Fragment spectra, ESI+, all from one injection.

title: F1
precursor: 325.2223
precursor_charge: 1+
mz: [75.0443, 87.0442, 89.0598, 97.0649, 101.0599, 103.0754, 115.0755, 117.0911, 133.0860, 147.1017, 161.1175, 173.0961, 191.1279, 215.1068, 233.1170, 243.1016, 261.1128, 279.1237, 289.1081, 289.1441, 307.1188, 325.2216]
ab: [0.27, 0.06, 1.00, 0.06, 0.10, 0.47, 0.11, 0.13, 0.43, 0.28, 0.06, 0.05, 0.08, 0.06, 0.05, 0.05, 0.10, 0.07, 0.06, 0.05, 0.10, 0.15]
ion: ["C3H7O2+", "C4H7O2+", "C4H9O2+", "C6H9O+", "C5H9O2+", "C5H11O2+", "C6H11O2+", "C6H13O2+", "C6H13O3+", "C7H15O3+", "C8H17O3+", "C12H13O+", "C9H19O4+", null, null, null, null, null, null, null, null, "precursor"]
ID: Ion C15H33O7+, likely [M+H]+ of C15H32O7; structure open. Estimated probability 0.93. RT = 4.5 min

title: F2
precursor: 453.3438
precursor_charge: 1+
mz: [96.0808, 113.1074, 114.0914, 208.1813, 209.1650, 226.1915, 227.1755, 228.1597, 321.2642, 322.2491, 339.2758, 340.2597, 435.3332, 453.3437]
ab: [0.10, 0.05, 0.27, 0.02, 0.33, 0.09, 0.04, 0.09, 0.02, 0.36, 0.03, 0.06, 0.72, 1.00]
ion: ["C6H10N+", "C6H13N2+", "C6H12NO+", null, "C12H21N2O+", "C12H24N3O+", "C12H23N2O2+", "C12H22NO3+", null, "C18H32N3O2+", "C18H35N4O2+", "C18H34N3O3+", "C24H43N4O3+", "precursor"]
ID: The ion is C24H45N4O4+. Estimated probability 0.99. RT = 4.4 min

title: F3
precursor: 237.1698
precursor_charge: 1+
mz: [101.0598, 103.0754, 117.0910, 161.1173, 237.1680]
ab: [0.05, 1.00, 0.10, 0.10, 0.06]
ion: ["C5H9O2+", "C5H11O2+", "C6H13O2+", "C8H17O3+", "precursor"]
ID: The ion is C11H25O5+. Estimated probability 1.00. RT = 4.0 min

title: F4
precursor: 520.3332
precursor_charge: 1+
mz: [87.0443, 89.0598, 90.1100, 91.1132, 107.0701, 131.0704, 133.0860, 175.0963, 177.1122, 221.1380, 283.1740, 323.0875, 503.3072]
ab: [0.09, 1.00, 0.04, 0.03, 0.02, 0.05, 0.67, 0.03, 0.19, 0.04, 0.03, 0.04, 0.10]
ion: ["C4H7O2+", "C4H9O2+", null, null, null, "C6H11O3+", "C6H13O3+", "C8H15O4+", "C8H17O4+", "C10H21O5+", null, null, "C22H47O12+"]
ID: Tentative: undecaethylene glycol (C22H46O12, [M+NH4]+), OCCOCCOCCOCCOCCOCCOCCOCCOCCOCCOCCO, or a close isomer. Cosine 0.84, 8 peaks. RT = 4.4 min

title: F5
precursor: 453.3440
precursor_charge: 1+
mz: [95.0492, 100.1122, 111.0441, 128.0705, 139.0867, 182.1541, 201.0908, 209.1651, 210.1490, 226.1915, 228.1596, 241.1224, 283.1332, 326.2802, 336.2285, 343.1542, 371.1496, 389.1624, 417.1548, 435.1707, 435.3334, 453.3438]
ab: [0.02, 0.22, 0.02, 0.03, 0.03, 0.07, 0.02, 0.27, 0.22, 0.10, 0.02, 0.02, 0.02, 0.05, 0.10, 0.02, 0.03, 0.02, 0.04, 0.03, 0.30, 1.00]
ion: ["C6H7O+", "C6H14N+", "C6H7O2+", "C6H10NO2+", "C7H11N2O+", "C11H20NO+", "C13H13O2+", "C12H21N2O+", "C12H20NO2+", "C12H24N3O+", "C12H22NO3+", "C16H17O2+", null, "C18H36N3O2+", "C18H30N3O3+", null, null, null, null, null, "C24H43N4O3+", "precursor"]
ID: The ion is C24H45N4O4+. Estimated probability 1.00. RT = 4.8 min

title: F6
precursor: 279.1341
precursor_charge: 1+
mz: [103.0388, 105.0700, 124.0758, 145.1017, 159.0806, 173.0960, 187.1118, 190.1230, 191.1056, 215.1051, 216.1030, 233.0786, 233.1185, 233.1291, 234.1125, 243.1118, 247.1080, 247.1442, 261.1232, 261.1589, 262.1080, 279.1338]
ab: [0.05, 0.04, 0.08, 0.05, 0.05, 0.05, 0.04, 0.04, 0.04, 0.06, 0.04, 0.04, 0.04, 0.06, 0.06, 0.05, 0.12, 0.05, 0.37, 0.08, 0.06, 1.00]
ion: ["C4H7O3+", "C8H9+", "C7H10NO+", "C11H13+", "C11H11O+", "C12H13O+", "C13H15O+", "C12H16NO+", null, null, "C13H14NO2+", null, null, "C13H17N2O2+", "C13H16NO3+", null, "C13H15N2O3+", null, "C14H17N2O3+", null, "C14H16NO4+", "precursor"]
ID: The ion is C14H19N2O4+. Estimated probability 0.95. RT = 3.6 min

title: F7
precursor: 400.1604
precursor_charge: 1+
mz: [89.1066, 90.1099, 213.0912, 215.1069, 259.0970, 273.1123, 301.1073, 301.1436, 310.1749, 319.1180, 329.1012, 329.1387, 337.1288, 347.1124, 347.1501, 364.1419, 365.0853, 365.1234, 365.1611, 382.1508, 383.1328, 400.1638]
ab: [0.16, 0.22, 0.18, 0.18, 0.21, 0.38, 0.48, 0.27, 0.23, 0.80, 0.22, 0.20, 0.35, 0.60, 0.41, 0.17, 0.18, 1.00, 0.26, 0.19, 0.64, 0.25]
ion: [null, null, "C14H13O2+", "C14H15O2+", "C15H15O4+", "C16H17O4+", "C17H17O5+", null, null, "C17H19O6+", "C18H17O6+", null, "C17H21O7+", "C18H19O7+", null, null, null, "C18H21O8+", null, "C18H24NO8+", "C18H23O9+", "precursor"]
ID: The ion is C18H26NO9+. Estimated probability 1.00. RT = 3.7 min

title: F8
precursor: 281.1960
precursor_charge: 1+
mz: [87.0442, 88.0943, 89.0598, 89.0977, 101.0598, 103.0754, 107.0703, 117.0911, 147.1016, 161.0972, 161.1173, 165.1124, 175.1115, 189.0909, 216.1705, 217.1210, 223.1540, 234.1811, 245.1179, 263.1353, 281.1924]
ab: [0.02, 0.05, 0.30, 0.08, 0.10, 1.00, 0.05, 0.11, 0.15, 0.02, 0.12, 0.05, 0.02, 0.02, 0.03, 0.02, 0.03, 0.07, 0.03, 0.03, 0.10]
ion: [null, null, "C4H9O2+", null, "C5H9O2+", "C5H11O2+", "C4H11O3+", "C6H13O2+", "C7H15O3+", null, "C8H17O3+", "C7H17O4+", null, null, null, null, null, null, null, null, null]
ID: Ion C13H29O6+, likely [M+H]+ of C13H28O6; structure open. Likely class: Organooxygen compounds. Estimated probability 0.97. RT = 4.3 min

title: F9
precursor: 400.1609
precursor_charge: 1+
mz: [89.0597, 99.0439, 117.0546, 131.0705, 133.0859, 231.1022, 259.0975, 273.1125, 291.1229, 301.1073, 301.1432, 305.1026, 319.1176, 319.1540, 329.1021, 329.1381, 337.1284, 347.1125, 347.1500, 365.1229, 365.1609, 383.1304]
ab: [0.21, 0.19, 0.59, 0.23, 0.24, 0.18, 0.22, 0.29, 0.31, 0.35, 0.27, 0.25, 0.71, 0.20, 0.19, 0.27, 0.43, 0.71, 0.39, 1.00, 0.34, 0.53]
ion: ["C4H9O2+", "C5H7O2+", "C5H9O3+", "C6H11O3+", "C6H13O3+", "C14H15O3+", "C15H15O4+", "C16H17O4+", "C16H19O5+", "C17H17O5+", null, "C16H17O6+", "C17H19O6+", null, "C18H17O6+", null, "C17H21O7+", "C18H19O7+", null, "C18H21O8+", null, null]
ID: Ion C18H26NO9+, likely [M+NH4]+ of C18H22O9; structure open. Estimated probability 0.95. RT = 4.1 min

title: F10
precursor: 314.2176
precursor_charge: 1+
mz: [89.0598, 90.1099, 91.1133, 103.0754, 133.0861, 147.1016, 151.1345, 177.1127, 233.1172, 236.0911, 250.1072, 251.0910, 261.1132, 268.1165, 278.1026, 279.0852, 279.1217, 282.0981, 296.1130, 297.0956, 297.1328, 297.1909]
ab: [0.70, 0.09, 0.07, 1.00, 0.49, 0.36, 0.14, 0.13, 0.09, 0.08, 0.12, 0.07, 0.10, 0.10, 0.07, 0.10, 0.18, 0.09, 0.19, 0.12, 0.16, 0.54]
ion: ["C4H9O2+", null, null, "C5H11O2+", "C6H13O3+", "C7H15O3+", null, null, null, null, null, null, null, null, null, null, null, null, null, null, null, "C13H29O7+"]
ID: Ion C13H32NO7+, likely [M+NH4]+ of C13H28O7; structure open. Estimated probability 0.98. RT = 3.7 min.
Chance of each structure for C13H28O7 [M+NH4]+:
- hexaethylene glycol monomethyl ether, COCCOCCOCCOCCOCCOCCO 46%
- other 54%

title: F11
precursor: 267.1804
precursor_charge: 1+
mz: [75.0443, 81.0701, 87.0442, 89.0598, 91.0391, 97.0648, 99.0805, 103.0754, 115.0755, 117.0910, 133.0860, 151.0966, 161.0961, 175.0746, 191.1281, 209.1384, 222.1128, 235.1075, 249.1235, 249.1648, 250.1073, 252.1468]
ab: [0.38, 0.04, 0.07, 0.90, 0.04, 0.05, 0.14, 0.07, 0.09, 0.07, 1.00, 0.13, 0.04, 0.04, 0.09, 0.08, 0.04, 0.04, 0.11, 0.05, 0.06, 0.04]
ion: ["C3H7O2+", "C6H9+", "C4H7O2+", "C4H9O2+", "C3H7O3+", "C6H9O+", "C6H11O+", "C5H11O2+", "C6H11O2+", "C6H13O2+", "C6H13O3+", "C6H15O4+", null, null, "C9H19O4+", "C9H21O5+", null, null, null, null, null, null]
ID: Ion C12H27O6+, likely [M+H]+ of C12H26O6; structure open. Estimated probability 0.97. RT = 3.6 min

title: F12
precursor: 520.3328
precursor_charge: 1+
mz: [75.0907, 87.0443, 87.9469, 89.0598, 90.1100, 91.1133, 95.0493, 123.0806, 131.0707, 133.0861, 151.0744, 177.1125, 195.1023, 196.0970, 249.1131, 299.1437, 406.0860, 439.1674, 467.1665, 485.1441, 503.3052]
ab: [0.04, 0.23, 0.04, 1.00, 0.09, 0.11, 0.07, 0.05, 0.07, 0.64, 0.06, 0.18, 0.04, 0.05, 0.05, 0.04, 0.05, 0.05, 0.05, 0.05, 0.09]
ion: [null, "C4H7O2+", null, "C4H9O2+", null, null, null, null, "C6H11O3+", "C6H13O3+", null, "C8H17O4+", null, null, null, null, null, null, null, null, "C22H47O12+"]
ID: Tentative: undecaethylene glycol (C22H46O12, [M+NH4]+), OCCOCCOCCOCCOCCOCCOCCOCCOCCOCCOCCO, or a close isomer. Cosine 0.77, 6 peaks. RT = 4.0 min

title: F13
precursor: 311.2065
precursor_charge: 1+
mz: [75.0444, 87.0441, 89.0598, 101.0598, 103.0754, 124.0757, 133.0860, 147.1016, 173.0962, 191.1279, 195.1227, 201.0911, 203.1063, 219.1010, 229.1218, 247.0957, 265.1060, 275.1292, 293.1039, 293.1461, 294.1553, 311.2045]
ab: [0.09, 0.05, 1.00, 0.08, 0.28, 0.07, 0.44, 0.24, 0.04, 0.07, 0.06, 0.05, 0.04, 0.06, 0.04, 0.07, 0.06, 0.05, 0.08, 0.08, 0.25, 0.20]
ion: ["C3H7O2+", "C4H7O2+", "C4H9O2+", "C5H9O2+", "C5H11O2+", null, "C6H13O3+", "C7H15O3+", null, "C9H19O4+", "C8H19O5+", null, null, null, null, null, null, null, null, null, null, "precursor"]
ID: Ion C14H31O7+, likely [M+H]+ of C14H30O7; structure open. Estimated probability 0.97. RT = 4.0 min

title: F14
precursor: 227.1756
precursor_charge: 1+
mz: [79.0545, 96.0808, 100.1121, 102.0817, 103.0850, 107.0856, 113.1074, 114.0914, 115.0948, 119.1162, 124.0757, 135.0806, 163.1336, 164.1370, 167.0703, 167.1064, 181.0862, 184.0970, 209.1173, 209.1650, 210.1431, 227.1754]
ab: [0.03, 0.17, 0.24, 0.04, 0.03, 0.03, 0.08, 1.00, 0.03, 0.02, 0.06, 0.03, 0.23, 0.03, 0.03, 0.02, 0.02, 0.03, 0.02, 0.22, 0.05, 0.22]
ion: [null, "C6H10N+", "C6H14N+", null, null, null, "C6H13N2+", "C6H12NO+", null, null, "C7H10NO+", null, null, null, null, null, null, null, null, "C12H21N2O+", null, "precursor"]
ID: The ion is C12H23N2O2+. Estimated probability 0.99. RT = 4.4 min

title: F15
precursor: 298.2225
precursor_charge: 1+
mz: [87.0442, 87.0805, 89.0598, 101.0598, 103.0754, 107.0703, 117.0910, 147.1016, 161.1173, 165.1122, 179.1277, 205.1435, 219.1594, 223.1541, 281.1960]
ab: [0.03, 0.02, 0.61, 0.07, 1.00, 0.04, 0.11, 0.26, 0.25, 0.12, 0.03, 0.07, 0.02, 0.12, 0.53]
ion: [null, null, "C4H9O2+", "C5H9O2+", "C5H11O2+", "C4H11O3+", "C6H13O2+", "C7H15O3+", "C8H17O3+", "C7H17O4+", null, "C10H21O4+", null, "C10H23O5+", "C13H29O6+"]
ID: Ion C13H32NO6+, likely [M+NH4]+ of C13H28O6; structure open. Likely class: Organooxygen compounds. Estimated probability 0.99. RT = 4.2 min.
Chance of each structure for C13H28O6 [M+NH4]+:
- OCCCOCCCOCCCOCCOCCO (in silico) 9%
- OCCCOCC(COCCCO)COCCCO 3%
- COCCOCCCOCCOCCOCCOC (in silico) 3%
- OCCCOCCCOCCOCCOCCCO (in silico) 3%
- other 82%

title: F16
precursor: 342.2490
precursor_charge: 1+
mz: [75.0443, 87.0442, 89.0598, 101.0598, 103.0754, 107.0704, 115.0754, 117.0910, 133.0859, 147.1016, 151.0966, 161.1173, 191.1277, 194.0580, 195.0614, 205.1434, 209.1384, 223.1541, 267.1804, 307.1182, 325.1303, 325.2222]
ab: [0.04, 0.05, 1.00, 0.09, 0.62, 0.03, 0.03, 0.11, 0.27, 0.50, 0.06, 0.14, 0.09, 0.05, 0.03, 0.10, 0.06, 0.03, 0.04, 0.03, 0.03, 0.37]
ion: ["C3H7O2+", "C4H7O2+", "C4H9O2+", "C5H9O2+", "C5H11O2+", null, null, "C6H13O2+", "C6H13O3+", "C7H15O3+", "C6H15O4+", "C8H17O3+", null, null, null, null, "C9H21O5+", null, "C12H27O6+", null, null, "C15H33O7+"]
ID: Ion C15H36NO7+, likely [M+NH4]+ of C15H32O7; structure open. Likely class: Organooxygen compounds. Estimated probability 0.93. RT = 4.5 min

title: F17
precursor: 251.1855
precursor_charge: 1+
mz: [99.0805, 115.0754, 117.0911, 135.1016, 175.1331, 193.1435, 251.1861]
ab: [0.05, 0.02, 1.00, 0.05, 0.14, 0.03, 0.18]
ion: ["C6H11O+", null, "C6H13O2+", "C6H15O3+", "C9H19O3+", null, "precursor"]
ID: Ion C12H27O5+, likely [M+H]+ of C12H26O5; structure open. Estimated probability 0.99. RT = 4.5 min.
Chance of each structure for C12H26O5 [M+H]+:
- CC(O)COCC(C)OC(C)COCC(C)O 29%
- Tetrapropylene glycol, CC(O)COC(C)COC(C)COC(C)CO 18%
- CC(O)COC(C)COCC(C)OCC(C)O 17%
- 1-[2-[2-(2-hydroxypropoxy)propoxy]propoxy]propan-2-ol, CC(O)COCC(C)OCC(C)OCC(C)O 9%
- 3-[3-[3-(3-hydroxypropoxy)propoxy]propoxy]propan-1-ol, OCCCOCCCOCCCOCCCO 9%
- other 18%

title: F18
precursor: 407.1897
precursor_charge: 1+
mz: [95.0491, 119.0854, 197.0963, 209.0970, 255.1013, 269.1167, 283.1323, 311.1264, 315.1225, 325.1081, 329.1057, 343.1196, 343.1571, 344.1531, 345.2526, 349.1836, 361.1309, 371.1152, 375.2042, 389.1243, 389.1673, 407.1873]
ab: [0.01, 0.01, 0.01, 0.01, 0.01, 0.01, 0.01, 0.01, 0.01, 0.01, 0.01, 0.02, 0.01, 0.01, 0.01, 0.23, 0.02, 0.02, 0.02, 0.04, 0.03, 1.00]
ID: Not annotated. RT = 3.7 min

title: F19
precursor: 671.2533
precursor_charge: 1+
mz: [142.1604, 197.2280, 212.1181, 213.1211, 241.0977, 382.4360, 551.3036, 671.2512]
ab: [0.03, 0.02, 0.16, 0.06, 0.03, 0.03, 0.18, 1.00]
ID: No confident match or formula. RT = 4.1 min

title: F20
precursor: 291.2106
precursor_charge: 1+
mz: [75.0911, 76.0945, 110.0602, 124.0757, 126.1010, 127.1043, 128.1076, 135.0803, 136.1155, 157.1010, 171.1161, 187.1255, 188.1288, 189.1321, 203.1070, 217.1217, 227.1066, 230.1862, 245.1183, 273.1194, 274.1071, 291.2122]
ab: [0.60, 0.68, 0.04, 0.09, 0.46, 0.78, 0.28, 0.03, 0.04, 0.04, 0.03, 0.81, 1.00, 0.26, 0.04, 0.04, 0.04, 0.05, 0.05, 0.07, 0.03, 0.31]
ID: No confident match or formula. RT = 4.7 min

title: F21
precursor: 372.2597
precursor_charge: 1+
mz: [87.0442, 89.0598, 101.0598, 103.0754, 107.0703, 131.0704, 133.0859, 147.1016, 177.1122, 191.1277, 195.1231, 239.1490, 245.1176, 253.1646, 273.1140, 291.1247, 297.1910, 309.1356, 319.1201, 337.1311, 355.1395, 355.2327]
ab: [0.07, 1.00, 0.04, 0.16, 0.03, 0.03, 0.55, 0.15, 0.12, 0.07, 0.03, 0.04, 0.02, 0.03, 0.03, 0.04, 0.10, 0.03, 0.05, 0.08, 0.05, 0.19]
ion: ["C4H7O2+", "C4H9O2+", null, "C5H11O2+", null, null, "C6H13O3+", "C7H15O3+", "C8H17O4+", "C9H19O4+", null, null, null, null, null, null, "C13H29O7+", null, null, null, null, "C16H35O8+"]
ID: Ion C16H38NO8+, likely [M+NH4]+ of C16H34O8; structure open. Estimated probability 0.97. RT = 4.2 min.
Chance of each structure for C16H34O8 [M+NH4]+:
- CC(CO)OCC(C)OCCOCCOCCOCCOCCO (in silico) 10%
- CC(O)COC(C)COCCOCCOCCOCCOCCO (in silico) 6%
- other 84%

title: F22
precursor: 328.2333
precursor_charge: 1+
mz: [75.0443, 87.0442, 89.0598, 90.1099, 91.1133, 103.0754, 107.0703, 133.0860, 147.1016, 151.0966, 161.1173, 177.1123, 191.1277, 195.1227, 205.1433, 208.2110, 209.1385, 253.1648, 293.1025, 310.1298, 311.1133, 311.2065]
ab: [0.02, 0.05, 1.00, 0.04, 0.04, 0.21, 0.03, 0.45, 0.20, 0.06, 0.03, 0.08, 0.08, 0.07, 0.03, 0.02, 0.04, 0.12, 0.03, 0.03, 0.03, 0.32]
ion: [null, "C4H7O2+", "C4H9O2+", null, null, "C5H11O2+", null, "C6H13O3+", "C7H15O3+", "C6H15O4+", null, "C8H17O4+", null, "C8H19O5+", null, null, null, "C11H25O6+", null, null, null, "C14H31O7+"]
ID: Ion C14H34NO7+, likely [M+NH4]+ of C14H30O7; structure open. Estimated probability 1.00. RT = 3.9 min.
Chance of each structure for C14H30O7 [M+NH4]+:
- OCCCOCCOCCOCCOCCOCCCO 10%
- OCCCOCCCOCCOCCOCCOCCO (in silico) 5%
- CC(O)COC(C)COCCOCCOCCOCCO (in silico) 4%
- other 81%

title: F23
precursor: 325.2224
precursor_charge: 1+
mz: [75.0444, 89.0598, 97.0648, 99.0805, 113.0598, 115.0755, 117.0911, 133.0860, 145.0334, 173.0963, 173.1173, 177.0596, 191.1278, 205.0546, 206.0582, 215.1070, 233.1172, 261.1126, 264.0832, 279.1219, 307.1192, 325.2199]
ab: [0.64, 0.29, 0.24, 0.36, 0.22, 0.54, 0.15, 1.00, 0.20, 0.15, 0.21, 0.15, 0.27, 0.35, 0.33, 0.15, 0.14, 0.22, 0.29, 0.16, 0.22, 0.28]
ion: ["C3H7O2+", "C4H9O2+", "C6H9O+", "C6H11O+", "C6H9O2+", "C6H11O2+", "C6H13O2+", "C6H13O3+", null, "C12H13O+", "C9H17O3+", null, "C9H19O4+", null, null, null, null, null, null, null, null, "precursor"]
ID: Ion C15H33O7+, likely [M+H]+ of C15H32O7; structure open. Estimated probability 0.93. RT = 4.4 min

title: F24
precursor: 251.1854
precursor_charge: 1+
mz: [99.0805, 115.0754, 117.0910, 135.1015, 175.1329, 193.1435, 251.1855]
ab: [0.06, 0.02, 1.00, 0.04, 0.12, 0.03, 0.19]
ion: ["C6H11O+", null, "C6H13O2+", "C6H15O3+", "C9H19O3+", null, "precursor"]
ID: The ion is C12H27O5+. Estimated probability 1.00. RT = 4.6 min

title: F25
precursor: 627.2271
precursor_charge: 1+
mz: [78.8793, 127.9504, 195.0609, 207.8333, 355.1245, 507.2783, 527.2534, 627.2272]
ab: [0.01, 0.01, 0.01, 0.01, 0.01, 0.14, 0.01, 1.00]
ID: Not annotated. RT = 4.0 min

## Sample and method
Source given for the study: environmental samples
Acquired on: Q Exactive
Preparation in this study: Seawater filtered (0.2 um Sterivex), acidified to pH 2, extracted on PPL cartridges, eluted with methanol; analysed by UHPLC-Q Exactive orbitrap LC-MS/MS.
Sample: time: initial; material: seawater dissolved organic matter extract; setting: dark incubation experiment; extract: PPL solid-phase extraction, methanol eluate
Dataset: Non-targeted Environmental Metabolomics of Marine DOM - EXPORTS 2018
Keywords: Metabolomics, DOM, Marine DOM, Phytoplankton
